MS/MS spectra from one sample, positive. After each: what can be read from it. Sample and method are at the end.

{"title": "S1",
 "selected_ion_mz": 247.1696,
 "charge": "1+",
 "peak_list": [[69.0708, 8, "C5H9+"], [81.0706, 6, "C6H9+"], [83.0863, 5, "C6H11+"], [93.0706, 8, "C7H9+"], [95.0862, 11, "C7H11+"], [105.0703, 7, "C8H9+"], [107.0861, 11, "C8H11+"], [109.0652, 5, "C7H9O+"], [109.1016, 9, "C8H13+"], [119.0859, 11, "C9H11+"], [121.1014, 11], [123.0807, 6], [131.0857, 7, "C10H11+"], [133.1011, 7], [135.0806, 5], [135.1170, 8, "C10H15+"], [137.0962, 5, "C9H13O+"], [145.1013, 21, "C11H13+"], [147.1170, 7, "C11H15+"], [149.0961, 6, "C10H13O+ (C6H10O lost)"], [159.1169, 18, "C12H15+ (C4H8O2 lost)"], [161.1324, 6], [163.1116, 6], [173.0963, 5, "C12H13O+ (C4H10O lost)"], [173.1325, 8, "C13H17+ (C3H6O2 lost)"], [177.0913, 6, "C11H13O2+ (C5H10 lost)"], [187.1121, 8, "C13H15O+ (C3H8O lost)"], [187.1481, 8, "C14H19+ (C2H4O2 lost)"], [189.1274, 5, "C13H17O+ (C3H6O lost)"], [191.1065, 11], [201.1638, 13, "C15H21+ (CH2O2 lost)"], [205.1226, 8, "C13H17O2+ (C3H6 lost)"], [205.1590, 6, "C14H21O+ (C2H2O lost)"], [219.1749, 5, "C15H23O+ (CO lost)"], [229.1590, 9, "C16H21O+ (H2O lost)"], [247.1691, 100, "C16H23O2+ (precursor)"]]}
Assignment: The ion is C16H23O2+. RT = 700 s

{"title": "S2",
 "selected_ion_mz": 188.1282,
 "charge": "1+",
 "peak_list": [[55.0186, 4, "C3H3O+"], [55.0550, 47, "C4H7+"], [57.0707, 7], [67.0549, 10, "C5H7+"], [69.0342, 7, "C4H5O+"], [69.0705, 11, "C5H9+"], [79.0548, 10, "C6H7+"], [81.0704, 9, "C6H9+"], [83.0496, 4, "C5H7O+"], [83.0860, 40, "C6H11+"], [86.0606, 7, "C4H8NO+"], [95.0857, 5], [97.1014, 100, "C7H13+ (C2H5NO3 lost)"], [98.1047, 5], [100.0760, 4], [100.1124, 5, "C6H14N+ (C3H4O3 lost)"], [105.0700, 5], [106.9047, 17], [107.0857, 20, "C8H11+ (CH7NO3 lost)"], [109.1012, 5, "C8H13+ (CH5NO3 lost)"], [119.0855, 11], [123.9642, 18], [125.0959, 91, "C8H13O+ (CH5NO2 lost)"], [126.0992, 6], [133.1009, 9], [142.1223, 20], [143.1063, 5], [145.1009, 9], [147.1164, 7], [147.9309, 5], [153.0906, 4], [159.1163, 4], [165.9414, 5], [171.1008, 4], [171.1163, 7], [188.1276, 4, "C9H18NO3+ (precursor)"]]}
Assignment: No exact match. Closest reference: Azelaic acid, O=C(O)CCCCCCCC(=O)O ([M+H]+ 189.1121), shifted by -0.9840 (+HN -O). That gives C9H17NO3 ([M+H]+). Likely change: O replaced by NH (such as acid to amide). Treat the relationship as a lead only. RT = 715 s

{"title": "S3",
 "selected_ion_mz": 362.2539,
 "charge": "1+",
 "peak_list": [[55.0551, 25, "C4H7+"], [69.0708, 36, "C5H9+"], [81.0707, 21, "C6H9+"], [83.0499, 17, "C5H7O+"], [83.0863, 25, "C6H11+"], [89.0604, 48, "C4H9O2+"], [93.0705, 15, "C7H9+"], [95.0861, 27, "C7H11+"], [97.0654, 27, "C6H9O+"], [97.1018, 15, "C7H13+"], [101.0603, 33, "C5H9O2+"], [107.0861, 21, "C8H11+"], [109.0653, 13, "C7H9O+"], [109.1016, 35, "C8H13+"], [111.0445, 100, "C6H7O2+"], [111.0808, 25, "C7H11O+"], [115.0757, 64, "C6H11O2+"], [121.1015, 17], [123.0808, 20], [123.1173, 17, "C9H15+"], [125.0964, 19, "C8H13O+"], [129.0186, 12, "C5H5O4+"], [129.0548, 70, "C6H9O3+"], [129.0912, 12, "C7H13O2+"], [133.0860, 20], [135.1169, 30, "C10H15+"], [143.0703, 61, "C7H11O3+"], [147.0652, 21, "C6H11O4+"], [153.1274, 40, "C10H17O+"], [161.0810, 65, "C7H13O4+"], [185.1535, 25], [189.1121, 26, "C9H17O4+"], [195.1227, 23, "C8H19O5+"], [203.1275, 20], [281.1749, 12, "C16H25O4+ (C2H11NO2 lost)"], [331.2121, 23, "C17H31O6+ (CH5N lost)"]]}
Assignment: C18H36NO6+; most likely C18H32O6 as [M+NH4]+. No structure assigned. RT = 701 s

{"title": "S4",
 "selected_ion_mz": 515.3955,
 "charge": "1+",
 "peak_list": [[55.0552, 14, "C4H7+"], [57.0345, 10, "C3H5O+"], [57.0708, 32, "C4H9+"], [67.0551, 12, "C5H7+"], [69.0707, 14, "C5H9+"], [71.0864, 26, "C5H11+"], [79.0551, 5, "C6H7+"], [81.0707, 18, "C6H9+"], [83.0863, 22, "C6H11+"], [85.0656, 4, "C5H9O+"], [85.1019, 15, "C6H13+"], [89.0605, 5], [93.0705, 8, "C7H9+"], [95.0862, 26, "C7H11+"], [97.0653, 5, "C6H9O+"], [97.1018, 41, "C7H13+"], [107.0861, 17, "C8H11+"], [109.0652, 5, "C7H9O+"], [109.1017, 20, "C8H13+"], [111.0810, 4, "C7H11O+"], [121.1016, 7], [123.0809, 9], [123.1169, 9, "C9H15+"], [125.0963, 59, "C8H13O+"], [135.0806, 10], [153.0911, 9, "C9H13O2+"], [171.1021, 6, "C9H15O3+"], [189.1123, 18, "C9H17O4+"], [203.1278, 28, "C10H19O4+"], [227.1275, 13], [239.2371, 5, "C16H31O+"], [259.1540, 43, "C13H23O5+"], [313.2737, 100, "C19H37O3+"], [314.2770, 10], [497.3842, 33, "C29H53O6+ (H2O lost)"], [498.3860, 6]]}
Assignment: C29H55O7+; most likely C29H54O7 as [M+H]+. No structure assigned. Likely class: Glycerolipids. RT = 700 s.
Candidates for C29H54O7 [M+H]+, with the chance of each: CCCCCCCCCCCCCCCC(=O)OCC(CO)OC(=O)CCCCCCCC(=O)OC (in silico) (0.06) | CCCCCCCCCCCCCCCC(=O)OC(CO)COC(=O)CCCCCCCC(=O)OC (in silico) (0.05) | something else (0.89)

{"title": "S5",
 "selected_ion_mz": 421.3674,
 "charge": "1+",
 "peak_list": [[55.0551, 16, "C4H7+"], [57.0708, 37, "C4H9+"], [67.0550, 16, "C5H7+"], [69.0707, 64, "C5H9+"], [71.0863, 37, "C5H11+"], [81.0705, 35, "C6H9+"], [83.0862, 41, "C6H11+"], [85.0654, 15, "C5H9O+"], [85.1018, 19, "C6H13+"], [89.0603, 99], [93.0704, 17, "C7H9+"], [95.0860, 61, "C7H11+"], [97.0653, 30, "C6H9O+"], [97.1016, 29, "C7H13+"], [99.0444, 18, "C5H7O2+"], [99.0809, 13, "C6H11O+"], [107.0859, 27, "C8H11+"], [109.0651, 19, "C7H9O+"], [109.1015, 100, "C8H13+"], [111.0808, 18, "C7H11O+"], [111.1170, 23, "C8H15+"], [113.0599, 24, "C6H9O2+"], [119.0857, 20, "C9H11+"], [121.1014, 33], [123.0806, 44], [123.1169, 52, "C9H15+"], [125.0962, 21, "C8H13O+"], [133.0859, 54], [133.1008, 12], [135.1167, 19, "C10H15+"], [137.0960, 26, "C9H13O+"], [137.1322, 17], [149.1325, 20, "C11H17+"], [151.1479, 20], [155.1067, 16, "C9H15O2+"], [239.1484, 19]]}
Assignment: C27H49O3+; most likely C27H48O3 as [M+H]+. No structure assigned. RT = 735 s

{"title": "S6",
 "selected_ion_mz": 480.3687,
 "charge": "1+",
 "peak_list": [[55.0552, 15, "C4H7+"], [57.0709, 10, "C4H9+"], [67.0551, 18, "C5H7+"], [69.0708, 28, "C5H9+"], [79.0550, 12, "C6H7+"], [81.0706, 24, "C6H9+"], [83.0863, 29, "C6H11+"], [85.0655, 7, "C5H9O+"], [93.0705, 15, "C7H9+"], [95.0861, 30, "C7H11+"], [97.0654, 12, "C6H9O+"], [97.1018, 28, "C7H13+"], [99.0447, 8, "C5H7O2+"], [107.0860, 36, "C8H11+"], [109.0652, 7, "C7H9O+"], [109.1016, 33, "C8H13+"], [111.0809, 10, "C7H11O+"], [111.1172, 7, "C8H15+"], [113.0601, 8, "C6H9O2+"], [119.0858, 8, "C9H11+"], [121.1015, 19], [123.0807, 20], [123.1171, 17, "C9H15+"], [124.1125, 10, "C8H14N+"], [125.0963, 32, "C8H13O+"], [133.1011, 8], [135.0806, 19], [135.1169, 11, "C10H15+"], [137.0964, 8, "C9H13O+"], [137.1327, 7, "C10H17+"], [142.1228, 14, "C8H16NO+"], [149.1328, 7, "C11H17+"], [153.0910, 18, "C9H13O2+"], [170.1177, 100, "C9H16NO2+"], [171.1202, 7], [480.3708, 27, "C28H50NO5+ (precursor)"]]}
Assignment: The ion is C28H50NO5+. RT = 701 s

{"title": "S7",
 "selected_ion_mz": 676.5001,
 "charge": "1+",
 "peak_list": [[55.0552, 5, "C4H7+"], [57.0708, 5, "C4H9+"], [60.0454, 18, "C2H6NO+"], [67.0552, 8, "C5H7+"], [69.0708, 9, "C5H9+"], [70.0660, 3], [71.0864, 3], [81.0707, 12, "C6H9+"], [83.0863, 11, "C6H11+"], [85.1020, 3], [93.0706, 2], [95.0861, 15, "C7H11+"], [97.0654, 4, "C6H9O+"], [97.1018, 10, "C7H13+"], [99.0446, 2], [107.0861, 3], [109.1017, 10, "C8H13+"], [111.1172, 3], [121.1015, 3], [123.0807, 4], [123.1172, 5, "C9H15+"], [125.0963, 4], [216.1958, 16, "C12H26NO2+"], [254.2841, 5], [259.1534, 3], [266.2842, 34, "C18H36N+"], [267.2879, 3], [284.2950, 33, "C18H38NO+"], [285.2983, 3], [313.2733, 7], [464.4466, 9, "C30H58NO2+"], [482.4572, 100, "C30H60NO3+"], [483.4602, 17], [500.4677, 26, "C30H62NO4+"], [501.4722, 4], [658.4933, 3]]}
Assignment: C36H70NO10+; most likely C36H69NO10 as [M+H]+. No structure assigned. RT = 702 s.
Candidates for C36H69NO10 [M+H]+, with the chance of each: CCCCCCCCCCCCCCCC(O)C(COC1OC(C(=O)O)C(O)C(O)C1O)NC(=O)C(O)CCCCCCCCCC (in silico) (0.19) | something else (0.81)

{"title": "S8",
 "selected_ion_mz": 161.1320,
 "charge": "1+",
 "peak_list": [[55.0550, 1, "C4H7+"], [69.0705, 1], [79.0547, 1], [91.0546, 21, "C7H7+ (C5H10 lost)"], [92.0579, 1], [93.0703, 1], [105.0700, 17, "C8H9+ (C4H8 lost)"], [106.0734, 1], [117.0695, 1], [119.0854, 30, "C9H11+ (C3H6 lost)"], [120.0887, 2], [121.1011, 1], [131.0851, 1], [133.0653, 1], [133.1009, 26], [134.1042, 2], [143.0852, 2], [146.0722, 1], [146.1085, 2], [161.1320, 100, "C12H17+ (precursor)"]]}
Assignment: The ion is C12H17+. RT = 748 s

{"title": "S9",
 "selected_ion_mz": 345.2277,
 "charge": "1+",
 "peak_list": [[55.0552, 29, "C4H7+"], [67.0550, 11, "C5H7+"], [69.0708, 32, "C5H9+"], [73.0656, 15, "C4H9O+"], [81.0706, 22, "C6H9+"], [83.0499, 25, "C5H7O+"], [83.0863, 17, "C6H11+"], [93.0705, 14, "C7H9+"], [95.0861, 27, "C7H11+"], [97.0654, 32, "C6H9O+"], [97.1017, 10, "C7H13+"], [101.0602, 41, "C5H9O2+"], [107.0860, 20, "C8H11+"], [109.1016, 21, "C8H13+"], [111.0445, 95, "C6H7O2+"], [111.0807, 17, "C7H11O+"], [113.0600, 9, "C6H9O2+"], [115.0757, 78, "C6H11O2+"], [119.0858, 9, "C9H11+"], [121.1015, 18], [123.0807, 12], [123.1170, 10, "C9H15+"], [125.0962, 12, "C8H13O+"], [129.0548, 100, "C6H9O3+"], [133.1014, 9], [135.1169, 39, "C10H15+"], [143.0703, 41, "C7H11O3+"], [147.0652, 27, "C6H11O4+"], [153.1274, 39, "C10H17O+"], [161.0810, 51, "C7H13O4+"], [185.1536, 13, "C11H21O2+"], [195.1745, 14, "C13H23O+"], [201.1639, 9, "C15H21+"], [219.1742, 22], [265.1802, 19, "C16H25O3+ (C2H8O3 lost)"], [283.1903, 53, "C16H27O4+ (C2H6O2 lost)"]]}
Assignment: C18H33O6+; most likely C18H32O6 as [M+H]+. No structure assigned. Likely class: Fatty Acyls. RT = 703 s

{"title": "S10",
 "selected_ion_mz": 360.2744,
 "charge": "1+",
 "peak_list": [[67.0551, 31, "C5H7+"], [69.0707, 24, "C5H9+"], [81.0706, 64, "C6H9+"], [83.0863, 24, "C6H11+"], [93.0704, 17, "C7H9+"], [95.0861, 72, "C7H11+"], [97.0654, 18, "C6H9O+"], [97.1018, 23, "C7H13+"], [107.0860, 24, "C8H11+"], [109.1016, 78, "C8H13+"], [111.0808, 15, "C7H11O+"], [119.0858, 19, "C9H11+"], [121.1015, 40], [123.0807, 18], [123.1171, 37, "C9H15+"], [125.0963, 21, "C8H13O+"], [129.0184, 46, "C5H5O4+"], [133.1014, 25], [135.1169, 33, "C10H15+"], [137.0962, 24, "C9H13O+"], [139.0755, 18, "C8H11O2+"], [139.1118, 17, "C9H15O+"], [147.1168, 12, "C11H15+"], [149.1325, 21, "C11H17+"], [151.1118, 21, "C10H15O+"], [153.0910, 38, "C9H13O2+"], [185.0810, 23, "C9H13O4+"], [215.1794, 56, "C16H23+"], [233.1900, 50, "C16H25O+"], [235.2057, 13, "C16H27O+"], [251.2006, 18, "C16H27O2+"], [261.1848, 46], [265.2162, 100, "C17H29O2+ (C2H9NO3 lost)"], [266.2192, 12], [279.1955, 90, "C17H27O3+ (C2H11NO2 lost)"], [311.2218, 45, "C18H31O4+ (CH7NO lost)"]]}
Assignment: C19H38NO5+; most likely C19H34O5 as [M+NH4]+. No structure assigned. RT = 709 s

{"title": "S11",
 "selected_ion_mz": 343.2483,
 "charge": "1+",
 "peak_list": [[55.0552, 16, "C4H7+"], [67.0552, 48, "C5H7+"], [69.0708, 32, "C5H9+"], [79.0550, 16, "C6H7+"], [81.0707, 86, "C6H9+"], [83.0864, 23, "C6H11+"], [93.0705, 27, "C7H9+"], [95.0862, 100, "C7H11+"], [97.0655, 22, "C6H9O+"], [97.1018, 20, "C7H13+"], [99.0810, 13, "C6H11O+"], [107.0861, 31, "C8H11+"], [109.0653, 16, "C7H9O+"], [109.1017, 82, "C8H13+"], [111.0809, 20, "C7H11O+"], [119.0861, 23, "C9H11+"], [121.1016, 45], [123.0809, 23], [123.1173, 36, "C9H15+"], [125.0964, 18, "C8H13O+"], [133.1015, 34], [135.1171, 41, "C10H15+"], [137.0963, 27, "C9H13O+"], [137.1325, 14, "C10H17+"], [139.0756, 16, "C8H11O2+"], [139.1120, 13, "C9H15O+"], [147.1171, 15, "C11H15+"], [149.1327, 19, "C11H17+"], [151.1120, 25, "C10H15O+"], [153.0912, 25, "C9H13O2+"], [159.1169, 15, "C12H15+"], [215.1798, 51], [233.1902, 39], [261.1853, 30], [265.2166, 37], [279.1959, 40]]}
Assignment: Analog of FA 18:1;O2; mass difference +27.9949, +CO. That gives C19H34O5 ([M+H]+). The scaffold is a hypothesis. RT = 711 s

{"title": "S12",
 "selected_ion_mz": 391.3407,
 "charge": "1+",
 "peak_list": [[55.0550, 11, "C4H7+"], [57.0707, 13, "C4H9+"], [67.0550, 8, "C5H7+"], [69.0706, 23, "C5H9+"], [71.0862, 10, "C5H11+"], [81.0705, 17, "C6H9+"], [83.0497, 6, "C5H7O+"], [83.0861, 17, "C6H11+"], [89.0602, 100], [93.0702, 8, "C7H9+"], [95.0859, 23, "C7H11+"], [97.0651, 20, "C6H9O+"], [97.1015, 12, "C7H13+"], [99.0443, 12, "C5H7O2+"], [101.0599, 11, "C5H9O2+"], [107.0705, 10, "C4H11O3+"], [107.0857, 13, "C8H11+"], [109.0650, 10, "C7H9O+"], [109.1014, 29, "C8H13+"], [111.0442, 17, "C6H7O2+"], [111.0805, 11, "C7H11O+"], [113.0599, 12, "C6H9O2+"], [115.0754, 15, "C6H11O2+"], [121.1011, 15], [123.0804, 22], [123.1168, 15, "C9H15+"], [125.0960, 10, "C8H13O+"], [129.0545, 13, "C6H9O3+"], [133.0857, 40], [135.1165, 7], [137.0959, 11, "C9H13O+"], [143.0700, 9], [149.0233, 12], [151.0965, 7, "C6H15O4+"], [161.0806, 13], [195.1223, 50]]}
Assignment: C22H47O5+; most likely C22H46O5 as [M+H]+. No structure assigned. RT = 747 s.
Candidates for C22H46O5 [M+H]+, with the chance of each: 2-[2-[2-(2-tetradecoxyethoxy)ethoxy]ethoxy]ethanol, CCCCCCCCCCCCCCOCCOCCOCCOCCO (0.27) | something else (0.73)

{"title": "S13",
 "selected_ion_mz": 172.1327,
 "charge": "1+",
 "peak_list": [[55.0549, 8, "C4H7+"], [57.0341, 2], [59.0498, 5, "C3H7O+"], [67.0547, 59, "C5H7+"], [68.0580, 3], [69.0703, 4], [71.0496, 3], [81.0702, 6, "C6H9+ (C3H9NO2 lost)"], [83.0858, 8, "C6H11+ (C3H7NO2 lost)"], [85.0650, 3], [91.0543, 3], [93.0699, 4, "C7H9+ (C2H9NO2 lost)"], [95.0856, 8, "C7H11+ (C2H7NO2 lost)"], [107.0853, 2], [109.1010, 100, "C8H13+ (CH5NO2 lost)"], [110.1043, 7], [111.0802, 6, "C7H11O+ (C2H7NO lost)"], [113.0594, 3], [119.0851, 7], [125.0957, 2], [131.0850, 3], [137.0953, 5], [155.1056, 9], [172.1323, 3, "C9H18NO2+ (precursor)"]]}
Assignment: C9H18NO2+; most likely C9H14O2 as [M+NH4]+. No structure assigned. RT = 726 s

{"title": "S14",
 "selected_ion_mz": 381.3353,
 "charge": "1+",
 "peak_list": [[55.0550, 20, "C4H7+"], [57.0706, 20, "C4H9+"], [67.0549, 20, "C5H7+"], [69.0705, 73, "C5H9+"], [71.0861, 13, "C5H11+"], [81.0704, 40, "C6H9+"], [83.0860, 51, "C6H11+"], [85.0652, 13, "C5H9O+"], [89.0601, 23], [93.0702, 14, "C7H9+"], [95.0858, 73, "C7H11+"], [97.0651, 17, "C6H9O+"], [97.1014, 38, "C7H13+"], [107.0857, 25, "C8H11+"], [109.0648, 13, "C7H9O+"], [109.1013, 100, "C8H13+"], [111.0805, 22, "C7H11O+"], [111.1169, 25, "C8H15+"], [113.0598, 13, "C6H9O2+"], [121.1011, 34], [123.0803, 27], [123.1167, 52, "C9H15+"], [125.0959, 10, "C8H13O+"], [133.0856, 10], [135.1164, 22], [137.0958, 25], [137.1321, 22], [139.1115, 14], [149.1320, 16], [151.1114, 10], [151.1478, 26], [163.1478, 14], [191.1791, 11], [195.1222, 15], [340.3562, 21], [363.3247, 35]]}
Assignment: The ion is C24H45O3+. RT = 745 s

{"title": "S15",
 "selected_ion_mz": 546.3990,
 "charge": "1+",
 "peak_list": [[55.0550, 36, "C4H7+"], [57.0707, 56, "C4H9+"], [67.0550, 35, "C5H7+"], [69.0706, 83, "C5H9+"], [71.0862, 28, "C5H11+"], [81.0704, 68, "C6H9+"], [83.0861, 69, "C6H11+"], [93.0702, 28, "C7H9+"], [95.0859, 99, "C7H11+"], [97.0652, 54, "C6H9O+"], [97.1015, 79, "C7H13+"], [99.0445, 35, "C5H7O2+"], [99.0808, 29, "C6H11O+"], [107.0858, 64, "C8H11+"], [109.0649, 35, "C7H9O+"], [109.1013, 100, "C8H13+"], [111.0806, 32, "C7H11O+"], [113.0598, 28, "C6H9O2+"], [119.0857, 27, "C9H11+"], [121.1012, 55], [123.0804, 74], [123.1168, 61, "C9H15+"], [125.0960, 92, "C8H13O+"], [133.1009, 27], [135.0804, 26], [135.1166, 29, "C10H15+"], [137.0958, 28], [137.1322, 25], [153.0907, 27], [189.1124, 25, "C9H17O4+"], [203.1270, 35], [227.1273, 52], [259.1533, 88], [327.2523, 56], [511.3624, 78], [546.4061, 65, "C29H56NO8+ (precursor)"]]}
Assignment: C29H56NO8+; most likely C29H52O8 as [M+NH4]+. No structure assigned. RT = 739 s

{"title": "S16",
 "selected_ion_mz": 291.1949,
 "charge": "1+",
 "peak_list": [[55.0551, 17, "C4H7+"], [57.0708, 21, "C4H9+"], [67.0550, 25, "C5H7+"], [69.0706, 35, "C5H9+"], [74.0607, 45], [79.0549, 16, "C6H7+"], [81.0705, 46, "C6H9+"], [83.0861, 24, "C6H11+"], [93.0704, 38, "C7H9+"], [95.0860, 58, "C7H11+"], [97.0652, 18, "C6H9O+"], [105.0702, 16, "C8H9+"], [107.0858, 46, "C8H11+"], [109.0650, 32, "C7H9O+"], [109.1015, 100, "C8H13+"], [111.0807, 18, "C7H11O+"], [113.0599, 17, "C6H9O2+"], [119.0857, 29, "C9H11+"], [121.1013, 62], [123.0805, 56], [123.1169, 39, "C9H15+"], [133.1012, 23], [135.1167, 34, "C10H15+"], [137.0958, 26], [145.1010, 18, "C11H13+"], [147.1168, 21, "C11H15+"], [149.0958, 21], [149.1323, 29], [159.1167, 16], [161.1325, 18, "C12H17+"], [163.1115, 25], [169.0860, 27, "C9H13O3+"], [219.1377, 85], [231.1380, 17, "C15H19O2+ (C3H8O lost)"], [273.1838, 17], [291.1953, 50, "C18H27O3+ (precursor)"]]}
Assignment: The ion is C18H27O3+. RT = 736 s

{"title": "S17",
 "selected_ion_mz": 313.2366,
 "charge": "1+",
 "peak_list": [[55.0550, 18, "C4H7+"], [57.0343, 38, "C3H5O+"], [57.0707, 100, "C4H9+"], [67.0549, 30, "C5H7+"], [69.0706, 31, "C5H9+"], [71.0862, 82, "C5H11+"], [81.0704, 48, "C6H9+"], [83.0498, 6, "C5H7O+"], [83.0861, 35, "C6H11+"], [85.1017, 49, "C6H13+"], [89.0602, 7], [93.0702, 9, "C7H9+"], [95.0859, 56, "C7H11+"], [97.0651, 10, "C6H9O+"], [97.1015, 20, "C7H13+"], [101.0600, 15, "C5H9O2+"], [107.0857, 10, "C8H11+"], [109.1014, 42, "C8H13+"], [111.0441, 20, "C6H7O2+"], [111.0806, 8, "C7H11O+"], [115.0755, 6, "C6H11O2+"], [119.0853, 7, "C9H11+"], [121.1012, 11], [123.0805, 7], [123.1168, 18, "C9H15+"], [129.0546, 8, "C6H9O3+"], [133.1009, 7], [135.1167, 11, "C10H15+"], [137.0955, 8], [153.1273, 8, "C10H17O+"], [173.1171, 13], [235.2053, 9], [239.2363, 8], [257.2464, 11], [263.2001, 45], [281.2102, 14]]}
Assignment: The ion is C18H33O4+. RT = 705 s

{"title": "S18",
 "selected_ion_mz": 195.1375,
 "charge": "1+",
 "peak_list": [[67.0549, 7, "C5H7+"], [69.0341, 7, "C4H5O+"], [69.0705, 11, "C5H9+"], [81.0704, 7, "C6H9+"], [83.0860, 14, "C6H11+"], [85.0653, 7, "C5H9O+"], [89.0601, 100], [93.0702, 18, "C7H9+"], [95.0494, 8, "C6H7O+"], [95.0858, 17, "C7H11+"], [97.0650, 7, "C6H9O+ (C6H10O lost)"], [107.0705, 7], [107.0856, 25, "C8H11+ (C4H8O2 lost)"], [109.0648, 11, "C7H9O+ (C5H10O lost)"], [109.1013, 20, "C8H13+ (C4H6O2 lost)"], [111.0805, 26, "C7H11O+ (C5H8O lost)"], [113.9637, 8], [119.0855, 17, "C9H11+ (C3H8O2 lost)"], [121.1011, 32], [123.0804, 8], [125.0959, 7, "C8H13O+ (C4H6O lost)"], [131.9739, 6], [133.0856, 22], [135.0802, 20], [135.1165, 26], [137.0595, 12, "C8H9O2+ (C4H10 lost)"], [137.0957, 66], [149.0956, 14], [149.1320, 11], [153.0906, 27], [153.1269, 10], [154.0845, 7], [159.1164, 19], [177.0905, 8], [177.1267, 16], [195.1375, 30, "C12H19O2+ (precursor)"]]}
Assignment: The ion is C12H19O2+. RT = 749 s

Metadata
Source given for the study: environmental samples
Sample: extract: PPL solid-phase extraction; material: algae extract 45% in marine DOM; method: laboratory 12
Dataset: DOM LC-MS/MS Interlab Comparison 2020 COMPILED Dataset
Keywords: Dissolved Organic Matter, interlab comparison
